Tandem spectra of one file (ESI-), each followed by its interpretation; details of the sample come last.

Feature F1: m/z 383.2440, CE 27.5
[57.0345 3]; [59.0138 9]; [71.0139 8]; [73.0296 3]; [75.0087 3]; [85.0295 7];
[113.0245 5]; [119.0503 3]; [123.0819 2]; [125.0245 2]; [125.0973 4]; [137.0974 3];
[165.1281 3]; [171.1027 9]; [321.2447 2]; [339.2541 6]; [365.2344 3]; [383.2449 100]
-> Ion formula C21H35O6-; adduct and structure open. (p = 1.00).
Annotated peaks: 57.0345 = C3H5O-; 59.0138 = C2H3O2-; 71.0139 = C3H3O2-; 73.0296 = C3H5O2-; 75.0087 = C2H3O3-; 85.0295 = C4H5O2-; 113.0245 = C5H5O3-; 119.0503 = C8H7O-; 123.0819 = C8H11O-; 125.0245 = C6H5O3-; 125.0973 = C8H13O-; 137.0974 = C9H13O-; 165.1281 = C11H17O-; 171.1027 = C9H15O3-; 321.2447 = C20H33O3- (CH2O3 lost); 365.2344 = C21H33O5- (H2O lost); 383.2449 = C21H35O6- (precursor)

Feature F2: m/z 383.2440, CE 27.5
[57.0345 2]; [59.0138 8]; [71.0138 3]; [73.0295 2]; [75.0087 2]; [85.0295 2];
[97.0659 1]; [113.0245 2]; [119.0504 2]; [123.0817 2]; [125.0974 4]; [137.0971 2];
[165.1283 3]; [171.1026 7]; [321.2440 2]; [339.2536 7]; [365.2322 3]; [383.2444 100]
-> Ion formula C21H35O6-; adduct and structure open. (p = 1.00).
Annotated peaks: 57.0345 = C3H5O-; 59.0138 = C2H3O2-; 71.0138 = C3H3O2-; 73.0295 = C3H5O2-; 75.0087 = C2H3O3-; 85.0295 = C4H5O2-; 97.0659 = C6H9O-; 113.0245 = C5H5O3-; 119.0504 = C8H7O-; 123.0817 = C8H11O-; 125.0974 = C8H13O-; 137.0971 = C9H13O-; 165.1283 = C11H17O-; 171.1026 = C9H15O3-; 321.2440 = C20H33O3- (CH2O3 lost); 383.2444 = C21H35O6- (precursor)

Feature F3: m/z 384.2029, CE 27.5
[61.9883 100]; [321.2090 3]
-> Ion formula C19H30NO7-; adduct and structure open. (p = 0.94).

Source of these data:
Species named by the depositors: Nephrolepis auriculata
Mass spectrometer: Q Exactive
Title: Reference metabolome of Nephrolepis auriculata, several tissues, redundant spectra removed
